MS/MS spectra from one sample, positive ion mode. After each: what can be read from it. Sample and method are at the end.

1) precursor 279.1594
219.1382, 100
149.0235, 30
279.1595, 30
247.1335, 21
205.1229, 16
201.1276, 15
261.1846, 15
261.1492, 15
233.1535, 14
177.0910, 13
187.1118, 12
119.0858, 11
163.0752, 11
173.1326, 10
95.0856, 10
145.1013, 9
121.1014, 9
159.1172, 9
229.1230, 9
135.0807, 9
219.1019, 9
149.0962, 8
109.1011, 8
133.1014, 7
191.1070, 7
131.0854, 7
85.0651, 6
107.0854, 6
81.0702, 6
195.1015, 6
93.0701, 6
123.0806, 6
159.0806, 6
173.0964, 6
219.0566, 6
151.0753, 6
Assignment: Composition C16H23O4+; not identified further. (p = 1.00). Retention time: 9.3 min.
Annotated peaks: 279.1595 C16H23O4+ precursor | 261.1492 C16H21O3+ | 247.1335 C15H19O3+ | 233.1535 C15H21O2+ | 229.1230 C15H17O2+ | 219.1382 C14H19O2+ | 219.1019 C13H15O3+ | 205.1229 C13H17O2+ | 201.1276 C14H17O+ | 195.1015 C11H15O3+ | 191.1070 C12H15O2+ | 187.1118 C13H15O+ | 177.0910 C11H13O2+ | 173.1326 C13H17+ | 173.0964 C12H13O+ | 163.0752 C10H11O2+ | 159.1172 C12H15+ | 159.0806 C11H11O+ | 151.0753 C9H11O2+ | 149.0962 C10H13O+ | 149.0235 C8H5O3+ | 145.1013 C11H13+ | 135.0807 C9H11O+ | 133.1014 C10H13+ | 131.0854 C10H11+ | 123.0806 C8H11O+ | 121.1014 C9H13+ | 119.0858 C9H11+ | 109.1011 C8H13+ | 107.0854 C8H11+ | 95.0856 C7H11+ | 93.0701 C7H9+ | 85.0651 C5H9O+ | 81.0702 C6H9+

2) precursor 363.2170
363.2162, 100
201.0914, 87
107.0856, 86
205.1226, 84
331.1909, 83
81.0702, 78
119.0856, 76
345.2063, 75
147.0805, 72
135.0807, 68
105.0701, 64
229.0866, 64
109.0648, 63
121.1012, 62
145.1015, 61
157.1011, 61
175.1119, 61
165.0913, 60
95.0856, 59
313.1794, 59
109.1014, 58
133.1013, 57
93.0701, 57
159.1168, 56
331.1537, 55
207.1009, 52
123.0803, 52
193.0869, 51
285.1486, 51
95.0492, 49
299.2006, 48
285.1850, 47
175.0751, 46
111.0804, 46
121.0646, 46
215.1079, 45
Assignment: Likely formula C21H30O5 ([M+H]+, ion C21H31O5+). (p = 0.83). Retention time: 9.3 min.
Annotated peaks: 363.2162 C21H31O5+ precursor | 345.2063 C21H29O4+ | 331.1909 C20H27O4+ | 313.1794 C20H25O3+ | 299.2006 C20H27O2+ | 285.1850 C19H25O2+ | 285.1486 C18H21O3+ | 207.1009 C12H15O3+ | 205.1226 C13H17O2+ | 201.0914 C13H13O2+ | 193.0869 C11H13O3+ | 175.1119 C12H15O+ | 175.0751 C11H11O2+ | 165.0913 C10H13O2+ | 159.1168 C12H15+ | 157.1011 C12H13+ | 147.0805 C10H11O+ | 145.1015 C11H13+ | 135.0807 C9H11O+ | 133.1013 C10H13+ | 123.0803 C8H11O+ | 121.1012 C9H13+ | 121.0646 C8H9O+ | 119.0856 C9H11+ | 111.0804 C7H11O+ | 109.1014 C8H13+ | 109.0648 C7H9O+ | 107.0856 C8H11+ | 105.0701 C8H9+ | 95.0856 C7H11+ | 95.0492 C6H7O+ | 93.0701 C7H9+ | 81.0702 C6H9+
Candidates for C21H30O5 [M+H]+, with the chance of each: 6% COC1C=C(CCC2(C)C(C)CCC3(C)C(C(=O)O)=CCCC32)C(=O)O1 | 4% COC1CC2C3(C)CCC(OC3=O)C2(C)C23CCC(C(C)C)(C=C12)OO3 | 90% none of these

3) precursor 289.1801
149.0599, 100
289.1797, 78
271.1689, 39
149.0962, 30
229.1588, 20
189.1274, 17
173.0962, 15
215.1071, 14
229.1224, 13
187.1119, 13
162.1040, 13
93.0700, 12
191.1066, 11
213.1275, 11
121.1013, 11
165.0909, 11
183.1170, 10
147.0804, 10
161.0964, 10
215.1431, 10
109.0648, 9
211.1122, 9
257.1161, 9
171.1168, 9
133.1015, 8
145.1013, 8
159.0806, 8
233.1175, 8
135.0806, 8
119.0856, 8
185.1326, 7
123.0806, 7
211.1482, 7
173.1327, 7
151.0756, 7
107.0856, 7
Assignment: Composition C18H25O3+; not identified further. (p = 1.00). Retention time: 9.3 min.
Annotated peaks: 289.1797 C18H25O3+ precursor | 271.1689 C18H23O2+ | 233.1175 C14H17O3+ | 229.1588 C16H21O+ | 229.1224 C15H17O2+ | 215.1431 C15H19O+ | 215.1071 C14H15O2+ | 213.1275 C15H17O+ | 211.1482 C16H19+ | 211.1122 C15H15O+ | 191.1066 C12H15O2+ | 189.1274 C13H17O+ | 187.1119 C13H15O+ | 185.1326 C14H17+ | 183.1170 C14H15+ | 173.1327 C13H17+ | 173.0962 C12H13O+ | 171.1168 C13H15+ | 165.0909 C10H13O2+ | 162.1040 C11H14O+• | 161.0964 C11H13O+ | 159.0806 C11H11O+ | 151.0756 C9H11O2+ | 149.0962 C10H13O+ | 149.0599 C9H9O2+ | 147.0804 C10H11O+ | 145.1013 C11H13+ | 135.0806 C9H11O+ | 133.1015 C10H13+ | 123.0806 C8H11O+ | 121.1013 C9H13+ | 119.0856 C9H11+ | 109.0648 C7H9O+ | 107.0856 C8H11+ | 93.0700 C7H9+

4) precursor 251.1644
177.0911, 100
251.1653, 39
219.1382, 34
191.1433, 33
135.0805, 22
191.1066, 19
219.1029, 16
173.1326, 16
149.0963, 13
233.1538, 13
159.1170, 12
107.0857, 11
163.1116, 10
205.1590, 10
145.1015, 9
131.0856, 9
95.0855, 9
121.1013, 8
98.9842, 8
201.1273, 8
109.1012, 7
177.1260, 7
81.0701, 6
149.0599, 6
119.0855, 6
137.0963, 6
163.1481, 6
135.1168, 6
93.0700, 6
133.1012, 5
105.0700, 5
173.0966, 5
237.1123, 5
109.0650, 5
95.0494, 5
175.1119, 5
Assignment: Likely formula C15H22O3 ([M+H]+, ion C15H23O3+). (p = 0.86). Retention time: 9.3 min.
Annotated peaks: 251.1653 C15H23O3+ precursor | 233.1538 C15H21O2+ | 219.1382 C14H19O2+ | 205.1590 C14H21O+ | 201.1273 C14H17O+ | 191.1433 C13H19O+ | 191.1066 C12H15O2+ | 177.0911 C11H13O2+ | 175.1119 C12H15O+ | 173.1326 C13H17+ | 173.0966 C12H13O+ | 163.1481 C12H19+ | 163.1116 C11H15O+ | 159.1170 C12H15+ | 149.0963 C10H13O+ | 149.0599 C9H9O2+ | 145.1015 C11H13+ | 137.0963 C9H13O+ | 135.1168 C10H15+ | 135.0805 C9H11O+ | 133.1012 C10H13+ | 131.0856 C10H11+ | 121.1013 C9H13+ | 119.0855 C9H11+ | 109.1012 C8H13+ | 109.0650 C7H9O+ | 107.0857 C8H11+ | 105.0700 C8H9+ | 95.0855 C7H11+ | 95.0494 C6H7O+ | 93.0700 C7H9+ | 81.0701 C6H9+

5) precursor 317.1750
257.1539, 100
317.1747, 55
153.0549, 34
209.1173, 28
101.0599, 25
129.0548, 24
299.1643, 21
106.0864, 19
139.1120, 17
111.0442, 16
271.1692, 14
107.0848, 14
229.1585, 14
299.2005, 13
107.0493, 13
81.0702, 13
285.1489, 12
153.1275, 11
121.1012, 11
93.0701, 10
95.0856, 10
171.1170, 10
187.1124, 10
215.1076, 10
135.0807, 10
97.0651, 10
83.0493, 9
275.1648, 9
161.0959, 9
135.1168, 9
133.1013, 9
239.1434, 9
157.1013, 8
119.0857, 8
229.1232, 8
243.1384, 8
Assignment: Composition C19H25O4+; not identified further. (p = 1.00). Retention time: 9.3 min.
Annotated peaks: 317.1747 C19H25O4+ precursor | 299.1643 C19H23O3+ | 285.1489 C18H21O3+ | 275.1648 C17H23O3+ | 271.1692 C18H23O2+ | 257.1539 C17H21O2+ | 243.1384 C16H19O2+ | 239.1434 C17H19O+ | 229.1585 C16H21O+ | 229.1232 C15H17O2+ | 215.1076 C14H15O2+ | 209.1173 C12H17O3+ | 187.1124 C13H15O+ | 171.1170 C13H15+ | 161.0959 C11H13O+ | 157.1013 C12H13+ | 153.1275 C10H17O+ | 153.0549 C8H9O3+ | 139.1120 C9H15O+ | 135.1168 C10H15+ | 135.0807 C9H11O+ | 133.1013 C10H13+ | 129.0548 C6H9O3+ | 121.1012 C9H13+ | 119.0857 C9H11+ | 111.0442 C6H7O2+ | 107.0848 C8H11+ | 107.0493 C7H7O+ | 101.0599 C5H9O2+ | 97.0651 C6H9O+ | 95.0856 C7H11+ | 93.0701 C7H9+ | 83.0493 C5H7O+ | 81.0702 C6H9+

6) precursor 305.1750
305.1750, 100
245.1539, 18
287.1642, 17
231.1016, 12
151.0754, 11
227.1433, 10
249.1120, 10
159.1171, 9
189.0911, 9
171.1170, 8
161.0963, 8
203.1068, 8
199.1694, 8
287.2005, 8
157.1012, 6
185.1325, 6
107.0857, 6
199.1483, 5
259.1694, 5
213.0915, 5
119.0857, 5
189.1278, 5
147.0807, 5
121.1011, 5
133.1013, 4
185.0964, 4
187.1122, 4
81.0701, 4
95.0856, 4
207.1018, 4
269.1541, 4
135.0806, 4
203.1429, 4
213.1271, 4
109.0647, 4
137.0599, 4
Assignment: Composition C18H25O4+; not identified further. (p = 1.00). Retention time: 9.3 min.
Annotated peaks: 305.1750 C18H25O4+ precursor | 287.1642 C18H23O3+ | 269.1541 C18H21O2+ | 259.1694 C17H23O2+ | 249.1120 C14H17O4+ | 245.1539 C16H21O2+ | 231.1016 C14H15O3+ | 227.1433 C16H19O+ | 213.1271 C15H17O+ | 207.1018 C12H15O3+ | 203.1429 C14H19O+ | 203.1068 C13H15O2+ | 199.1483 C15H19+ | 189.1278 C13H17O+ | 189.0911 C12H13O2+ | 187.1122 C13H15O+ | 185.1325 C14H17+ | 185.0964 C13H13O+ | 171.1170 C13H15+ | 161.0963 C11H13O+ | 159.1171 C12H15+ | 157.1012 C12H13+ | 151.0754 C9H11O2+ | 147.0807 C10H11O+ | 137.0599 C8H9O2+ | 135.0806 C9H11O+ | 133.1013 C10H13+ | 121.1011 C9H13+ | 119.0857 C9H11+ | 109.0647 C7H9O+ | 107.0857 C8H11+ | 95.0856 C7H11+ | 81.0701 C6H9+

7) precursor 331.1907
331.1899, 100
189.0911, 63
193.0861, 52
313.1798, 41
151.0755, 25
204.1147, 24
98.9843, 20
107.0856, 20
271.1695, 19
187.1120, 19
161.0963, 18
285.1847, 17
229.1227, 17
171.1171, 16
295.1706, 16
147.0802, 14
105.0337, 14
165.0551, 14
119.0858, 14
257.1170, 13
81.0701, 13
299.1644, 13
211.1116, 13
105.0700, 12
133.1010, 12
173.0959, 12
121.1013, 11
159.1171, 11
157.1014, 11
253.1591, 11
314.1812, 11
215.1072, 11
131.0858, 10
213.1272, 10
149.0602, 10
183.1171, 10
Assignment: Composition C20H27O4+; not identified further. (p = 0.99). Retention time: 9.3 min.
Annotated peaks: 331.1899 C20H27O4+ precursor | 313.1798 C20H25O3+ | 299.1644 C19H23O3+ | 285.1847 C19H25O2+ | 271.1695 C18H23O2+ | 257.1170 C16H17O3+ | 253.1591 C18H21O+ | 229.1227 C15H17O2+ | 215.1072 C14H15O2+ | 213.1272 C15H17O+ | 211.1116 C15H15O+ | 204.1147 C13H16O2+• | 193.0861 C11H13O3+ | 189.0911 C12H13O2+ | 187.1120 C13H15O+ | 183.1171 C14H15+ | 173.0959 C12H13O+ | 171.1171 C13H15+ | 165.0551 C9H9O3+ | 161.0963 C11H13O+ | 159.1171 C12H15+ | 157.1014 C12H13+ | 151.0755 C9H11O2+ | 149.0602 C9H9O2+ | 147.0802 C10H11O+ | 133.1010 C10H13+ | 131.0858 C10H11+ | 121.1013 C9H13+ | 119.0858 C9H11+ | 107.0856 C8H11+ | 105.0700 C8H9+ | 105.0337 C7H5O+ | 81.0701 C6H9+

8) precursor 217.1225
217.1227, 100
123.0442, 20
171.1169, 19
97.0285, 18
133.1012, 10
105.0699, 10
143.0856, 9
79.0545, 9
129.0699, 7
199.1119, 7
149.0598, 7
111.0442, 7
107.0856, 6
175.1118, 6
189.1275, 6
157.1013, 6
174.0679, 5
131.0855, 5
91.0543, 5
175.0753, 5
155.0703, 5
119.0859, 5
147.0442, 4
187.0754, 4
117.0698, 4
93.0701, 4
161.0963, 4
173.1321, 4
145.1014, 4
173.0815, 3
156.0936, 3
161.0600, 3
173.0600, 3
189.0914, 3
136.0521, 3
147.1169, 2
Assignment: Composition C14H17O2+; not identified further. (p = 1.00). Retention time: 9.4 min.
Annotated peaks: 217.1227 C14H17O2+ precursor | 199.1119 C14H15O+ | 189.1275 C13H17O+ | 189.0914 C12H13O2+ | 187.0754 C12H11O2+ | 175.1118 C12H15O+ | 175.0753 C11H11O2+ | 174.0679 C11H10O2+• | 173.1321 C13H17+ | 173.0600 C11H9O2+ | 171.1169 C13H15+ | 161.0963 C11H13O+ | 161.0600 C10H9O2+ | 157.1013 C12H13+ | 156.0936 C12H12+• | 149.0598 C9H9O2+ | 147.1169 C11H15+ | 147.0442 C9H7O2+ | 145.1014 C11H13+ | 143.0856 C11H11+ | 136.0521 C8H8O2+• | 133.1012 C10H13+ | 131.0855 C10H11+ | 129.0699 C10H9+ | 123.0442 C7H7O2+ | 119.0859 C9H11+ | 117.0698 C9H9+ | 111.0442 C6H7O2+ | 107.0856 C8H11+ | 105.0699 C8H9+ | 97.0285 C5H5O2+ | 93.0701 C7H9+ | 91.0543 C7H7+ | 79.0545 C6H7+

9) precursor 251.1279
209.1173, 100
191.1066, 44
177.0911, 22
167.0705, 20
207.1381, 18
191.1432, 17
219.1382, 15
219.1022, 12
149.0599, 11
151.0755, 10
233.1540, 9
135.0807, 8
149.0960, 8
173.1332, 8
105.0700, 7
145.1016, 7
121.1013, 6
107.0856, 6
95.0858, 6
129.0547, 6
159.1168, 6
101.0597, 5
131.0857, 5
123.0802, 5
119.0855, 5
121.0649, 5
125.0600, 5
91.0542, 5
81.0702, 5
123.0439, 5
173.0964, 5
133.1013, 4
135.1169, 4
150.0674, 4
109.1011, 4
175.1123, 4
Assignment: Composition C14H19O4+; not identified further. (p = 1.00). Retention time: 9.4 min.
Annotated peaks: 219.1022 C13H15O3+ | 209.1173 C12H17O3+ | 207.1381 C13H19O2+ | 191.1066 C12H15O2+ | 177.0911 C11H13O2+ | 175.1123 C12H15O+ | 173.1332 C13H17+ | 173.0964 C12H13O+ | 167.0705 C9H11O3+ | 159.1168 C12H15+ | 151.0755 C9H11O2+ | 149.0960 C10H13O+ | 149.0599 C9H9O2+ | 145.1016 C11H13+ | 135.1169 C10H15+ | 135.0807 C9H11O+ | 133.1013 C10H13+ | 131.0857 C10H11+ | 129.0547 C6H9O3+ | 125.0600 C7H9O2+ | 123.0802 C8H11O+ | 123.0439 C7H7O2+ | 121.1013 C9H13+ | 121.0649 C8H9O+ | 119.0855 C9H11+ | 109.1011 C8H13+ | 107.0856 C8H11+ | 105.0700 C8H9+ | 101.0597 C5H9O2+ | 95.0858 C7H11+ | 91.0542 C7H7+ | 81.0702 C6H9+

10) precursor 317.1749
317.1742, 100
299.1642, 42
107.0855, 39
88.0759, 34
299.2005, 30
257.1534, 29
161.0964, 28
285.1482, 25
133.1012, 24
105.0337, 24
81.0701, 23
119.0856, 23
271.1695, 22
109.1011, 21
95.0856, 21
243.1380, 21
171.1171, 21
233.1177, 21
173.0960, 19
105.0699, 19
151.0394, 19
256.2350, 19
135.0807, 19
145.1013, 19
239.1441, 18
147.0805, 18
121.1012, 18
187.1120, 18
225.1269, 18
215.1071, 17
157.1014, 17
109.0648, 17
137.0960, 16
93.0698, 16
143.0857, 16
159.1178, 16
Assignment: Composition C19H25O4+; not identified further. (p = 0.99). Retention time: 9.4 min.
Annotated peaks: 317.1742 C19H25O4+ precursor | 299.1642 C19H23O3+ | 285.1482 C18H21O3+ | 271.1695 C18H23O2+ | 257.1534 C17H21O2+ | 243.1380 C16H19O2+ | 239.1441 C17H19O+ | 233.1177 C14H17O3+ | 225.1269 C16H17O+ | 215.1071 C14H15O2+ | 187.1120 C13H15O+ | 173.0960 C12H13O+ | 171.1171 C13H15+ | 161.0964 C11H13O+ | 159.1178 C12H15+ | 157.1014 C12H13+ | 151.0394 C8H7O3+ | 147.0805 C10H11O+ | 145.1013 C11H13+ | 143.0857 C11H11+ | 137.0960 C9H13O+ | 135.0807 C9H11O+ | 133.1012 C10H13+ | 121.1012 C9H13+ | 119.0856 C9H11+ | 109.1011 C8H13+ | 109.0648 C7H9O+ | 107.0855 C8H11+ | 105.0699 C8H9+ | 105.0337 C7H5O+ | 95.0856 C7H11+ | 93.0698 C7H9+ | 81.0701 C6H9+

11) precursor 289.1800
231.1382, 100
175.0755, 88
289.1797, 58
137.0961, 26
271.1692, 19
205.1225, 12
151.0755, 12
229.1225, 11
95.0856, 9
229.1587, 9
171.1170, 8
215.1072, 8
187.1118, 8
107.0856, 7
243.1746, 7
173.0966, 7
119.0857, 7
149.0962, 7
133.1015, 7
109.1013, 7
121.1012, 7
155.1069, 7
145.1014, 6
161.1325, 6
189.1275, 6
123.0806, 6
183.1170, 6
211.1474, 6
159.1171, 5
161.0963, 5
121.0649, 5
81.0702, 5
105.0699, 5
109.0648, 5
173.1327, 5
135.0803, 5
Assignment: Composition C18H25O3+; not identified further. (p = 1.00). Retention time: 9.4 min.
Annotated peaks: 289.1797 C18H25O3+ precursor | 271.1692 C18H23O2+ | 243.1746 C17H23O+ | 231.1382 C15H19O2+ | 229.1587 C16H21O+ | 229.1225 C15H17O2+ | 215.1072 C14H15O2+ | 211.1474 C16H19+ | 205.1225 C13H17O2+ | 189.1275 C13H17O+ | 187.1118 C13H15O+ | 183.1170 C14H15+ | 175.0755 C11H11O2+ | 173.1327 C13H17+ | 173.0966 C12H13O+ | 171.1170 C13H15+ | 161.1325 C12H17+ | 161.0963 C11H13O+ | 159.1171 C12H15+ | 155.1069 C9H15O2+ | 151.0755 C9H11O2+ | 149.0962 C10H13O+ | 145.1014 C11H13+ | 137.0961 C9H13O+ | 135.0803 C9H11O+ | 133.1015 C10H13+ | 123.0806 C8H11O+ | 121.1012 C9H13+ | 121.0649 C8H9O+ | 119.0857 C9H11+ | 109.1013 C8H13+ | 109.0648 C7H9O+ | 107.0856 C8H11+ | 105.0699 C8H9+ | 95.0856 C7H11+ | 81.0702 C6H9+

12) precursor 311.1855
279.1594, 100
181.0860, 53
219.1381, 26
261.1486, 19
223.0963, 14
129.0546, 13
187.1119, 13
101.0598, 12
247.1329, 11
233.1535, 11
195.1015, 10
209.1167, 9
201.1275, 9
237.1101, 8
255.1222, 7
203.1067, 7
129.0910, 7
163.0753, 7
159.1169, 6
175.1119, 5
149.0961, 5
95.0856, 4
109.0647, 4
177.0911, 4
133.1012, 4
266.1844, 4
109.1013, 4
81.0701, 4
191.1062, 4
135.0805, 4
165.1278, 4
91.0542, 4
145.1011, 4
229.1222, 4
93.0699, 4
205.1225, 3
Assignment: Composition C17H27O5+; not identified further. Another ion of the same compound would help confirm this. (p = 0.97). Retention time: 9.5 min.
Annotated peaks: 279.1594 C16H23O4+ | 261.1486 C16H21O3+ | 255.1222 C13H19O5+ | 247.1329 C15H19O3+ | 233.1535 C15H21O2+ | 223.0963 C12H15O4+ | 219.1381 C14H19O2+ | 209.1167 C12H17O3+ | 201.1275 C14H17O+ | 195.1015 C11H15O3+ | 191.1062 C12H15O2+ | 181.0860 C10H13O3+ | 177.0911 C11H13O2+ | 175.1119 C12H15O+ | 163.0753 C10H11O2+ | 159.1169 C12H15+ | 149.0961 C10H13O+ | 135.0805 C9H11O+ | 133.1012 C10H13+ | 129.0910 C7H13O2+ | 129.0546 C6H9O3+ | 109.1013 C8H13+ | 109.0647 C7H9O+ | 101.0598 C5H9O2+ | 95.0856 C7H11+ | 81.0701 C6H9+

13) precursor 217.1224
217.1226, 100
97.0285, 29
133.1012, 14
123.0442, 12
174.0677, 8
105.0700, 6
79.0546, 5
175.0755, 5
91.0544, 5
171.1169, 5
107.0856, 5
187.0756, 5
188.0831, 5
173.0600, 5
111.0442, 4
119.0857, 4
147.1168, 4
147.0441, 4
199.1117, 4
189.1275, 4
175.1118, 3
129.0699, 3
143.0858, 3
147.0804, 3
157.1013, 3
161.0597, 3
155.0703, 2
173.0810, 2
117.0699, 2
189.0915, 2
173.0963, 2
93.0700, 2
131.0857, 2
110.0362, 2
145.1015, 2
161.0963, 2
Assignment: Composition C14H17O2+; not identified further. (p = 1.00). Retention time: 9.5 min.
Annotated peaks: 217.1226 C14H17O2+ precursor | 199.1117 C14H15O+ | 189.1275 C13H17O+ | 189.0915 C12H13O2+ | 188.0831 C12H12O2+• | 187.0756 C12H11O2+ | 175.1118 C12H15O+ | 175.0755 C11H11O2+ | 174.0677 C11H10O2+• | 173.0963 C12H13O+ | 173.0600 C11H9O2+ | 171.1169 C13H15+ | 161.0963 C11H13O+ | 161.0597 C10H9O2+ | 157.1013 C12H13+ | 147.1168 C11H15+ | 147.0804 C10H11O+ | 147.0441 C9H7O2+ | 145.1015 C11H13+ | 143.0858 C11H11+ | 133.1012 C10H13+ | 131.0857 C10H11+ | 129.0699 C10H9+ | 123.0442 C7H7O2+ | 119.0857 C9H11+ | 117.0699 C9H9+ | 111.0442 C6H7O2+ | 107.0856 C8H11+ | 105.0700 C8H9+ | 97.0285 C5H5O2+ | 93.0700 C7H9+ | 91.0544 C7H7+ | 79.0546 C6H7+

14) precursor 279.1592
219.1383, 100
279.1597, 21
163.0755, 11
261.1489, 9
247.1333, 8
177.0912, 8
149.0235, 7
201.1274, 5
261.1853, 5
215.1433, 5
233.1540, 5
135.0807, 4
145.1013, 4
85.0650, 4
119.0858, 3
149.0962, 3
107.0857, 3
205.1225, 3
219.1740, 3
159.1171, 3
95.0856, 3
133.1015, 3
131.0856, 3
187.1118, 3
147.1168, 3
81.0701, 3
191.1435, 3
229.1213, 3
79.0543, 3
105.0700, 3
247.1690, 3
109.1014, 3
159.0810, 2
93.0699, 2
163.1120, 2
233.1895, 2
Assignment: Likely formula C16H22O4 ([M+H]+, ion C16H23O4+). (p = 0.90). Retention time: 9.6 min.
Annotated peaks: 279.1597 C16H23O4+ precursor | 261.1489 C16H21O3+ | 247.1333 C15H19O3+ | 233.1540 C15H21O2+ | 219.1383 C14H19O2+ | 215.1433 C15H19O+ | 201.1274 C14H17O+ | 177.0912 C11H13O2+ | 163.0755 C10H11O2+ | 149.0235 C8H5O3+ | 145.1013 C11H13+ | 135.0807 C9H11O+

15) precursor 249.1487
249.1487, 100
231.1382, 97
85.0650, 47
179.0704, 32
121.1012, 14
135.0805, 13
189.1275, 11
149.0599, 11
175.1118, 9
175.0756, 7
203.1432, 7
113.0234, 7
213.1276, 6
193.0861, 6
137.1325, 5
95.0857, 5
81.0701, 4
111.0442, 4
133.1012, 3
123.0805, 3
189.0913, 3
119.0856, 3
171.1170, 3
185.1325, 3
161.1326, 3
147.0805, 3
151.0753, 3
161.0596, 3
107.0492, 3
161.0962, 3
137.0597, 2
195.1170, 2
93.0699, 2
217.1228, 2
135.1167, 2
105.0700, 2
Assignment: Likely formula C15H20O3 ([M+H]+, ion C15H21O3+). (p = 0.90). Retention time: 9.7 min.
Annotated peaks: 249.1487 C15H21O3+ precursor | 231.1382 C15H19O2+ | 213.1276 C15H17O+ | 203.1432 C14H19O+ | 193.0861 C11H13O3+ | 189.1275 C13H17O+ | 179.0704 C10H11O3+ | 175.1118 C12H15O+ | 175.0756 C11H11O2+ | 149.0599 C9H9O2+ | 137.1325 C10H17+ | 135.0805 C9H11O+ | 121.1012 C9H13+ | 113.0234 C5H5O3+ | 95.0857 C7H11+ | 85.0650 C5H9O+ | 81.0701 C6H9+

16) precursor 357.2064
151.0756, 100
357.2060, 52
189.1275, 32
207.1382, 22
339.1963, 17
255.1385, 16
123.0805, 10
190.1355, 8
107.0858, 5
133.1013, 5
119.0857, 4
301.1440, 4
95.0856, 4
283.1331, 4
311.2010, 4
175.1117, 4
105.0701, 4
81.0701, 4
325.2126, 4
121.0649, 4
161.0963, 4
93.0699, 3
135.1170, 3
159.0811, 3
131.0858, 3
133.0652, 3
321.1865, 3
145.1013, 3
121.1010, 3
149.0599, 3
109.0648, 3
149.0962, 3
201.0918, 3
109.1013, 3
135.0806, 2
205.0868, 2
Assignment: Composition C22H29O4+; not identified further. (p = 1.00). Retention time: 9.7 min.
Annotated peaks: 357.2060 C22H29O4+ precursor | 339.1963 C22H27O3+ | 311.2010 C21H27O2+ | 301.1440 C18H21O4+ | 283.1331 C18H19O3+ | 255.1385 C17H19O2+ | 207.1382 C13H19O2+ | 189.1275 C13H17O+ | 175.1117 C12H15O+ | 151.0756 C9H11O2+ | 133.1013 C10H13+ | 123.0805 C8H11O+ | 119.0857 C9H11+ | 107.0858 C8H11+ | 105.0701 C8H9+ | 95.0856 C7H11+

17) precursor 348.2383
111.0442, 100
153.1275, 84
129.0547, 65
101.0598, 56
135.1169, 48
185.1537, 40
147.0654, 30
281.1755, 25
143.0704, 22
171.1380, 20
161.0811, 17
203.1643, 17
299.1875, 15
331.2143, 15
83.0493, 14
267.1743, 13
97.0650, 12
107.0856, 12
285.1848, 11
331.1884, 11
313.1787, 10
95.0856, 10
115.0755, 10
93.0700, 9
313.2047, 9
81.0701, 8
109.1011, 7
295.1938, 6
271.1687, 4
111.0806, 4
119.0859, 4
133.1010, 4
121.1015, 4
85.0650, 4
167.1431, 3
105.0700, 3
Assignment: Likely formula C17H30O6 ([M+NH4]+, ion C17H34NO6+). Likely class: Fatty Acyls. (p = 0.98). Retention time: 9.7 min.
Annotated peaks: 281.1755 C16H25O4+ | 203.1643 C11H23O3+ | 185.1537 C11H21O2+ | 171.1380 C10H19O2+ | 161.0811 C7H13O4+ | 153.1275 C10H17O+ | 147.0654 C6H11O4+ | 143.0704 C7H11O3+ | 135.1169 C10H15+ | 129.0547 C6H9O3+ | 115.0755 C6H11O2+ | 111.0442 C6H7O2+ | 109.1011 C8H13+ | 107.0856 C8H11+ | 101.0598 C5H9O2+ | 97.0650 C6H9O+ | 95.0856 C7H11+ | 93.0700 C7H9+ | 83.0493 C5H7O+ | 81.0701 C6H9+

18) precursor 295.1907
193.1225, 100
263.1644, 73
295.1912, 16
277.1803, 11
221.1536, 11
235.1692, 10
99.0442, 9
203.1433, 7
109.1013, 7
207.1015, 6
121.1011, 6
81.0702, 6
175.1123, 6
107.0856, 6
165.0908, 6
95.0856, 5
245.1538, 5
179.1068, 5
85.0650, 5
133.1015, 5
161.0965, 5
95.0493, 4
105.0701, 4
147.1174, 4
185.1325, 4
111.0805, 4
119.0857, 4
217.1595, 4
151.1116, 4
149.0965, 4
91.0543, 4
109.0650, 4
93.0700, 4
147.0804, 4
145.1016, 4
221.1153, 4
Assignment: Likely formula C17H26O4 ([M+H]+, ion C17H27O4+). (p = 0.90). Retention time: 9.8 min.
Annotated peaks: 295.1912 C17H27O4+ precursor | 277.1803 C17H25O3+ | 263.1644 C16H23O3+ | 245.1538 C16H21O2+ | 235.1692 C15H23O2+ | 221.1536 C14H21O2+ | 217.1595 C15H21O+ | 207.1015 C12H15O3+ | 203.1433 C14H19O+ | 193.1225 C12H17O2+ | 185.1325 C14H17+ | 179.1068 C11H15O2+ | 175.1123 C12H15O+ | 165.0908 C10H13O2+ | 161.0965 C11H13O+ | 151.1116 C10H15O+ | 149.0965 C10H13O+ | 147.1174 C11H15+ | 133.1015 C10H13+ | 121.1011 C9H13+ | 119.0857 C9H11+ | 111.0805 C7H11O+ | 109.1013 C8H13+ | 107.0856 C8H11+ | 105.0701 C8H9+ | 99.0442 C5H7O2+ | 95.0856 C7H11+ | 95.0493 C6H7O+ | 85.0650 C5H9O+ | 81.0702 C6H9+

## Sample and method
Source given for the study: Ocean Environmental Samples
Instrument: Q Exactive
Study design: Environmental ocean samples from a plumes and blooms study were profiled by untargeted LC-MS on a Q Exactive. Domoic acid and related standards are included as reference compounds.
Method: Q Exactive LC-MS
Dataset: 220420 PlumesBlooms EnvMetabOrbi
Repository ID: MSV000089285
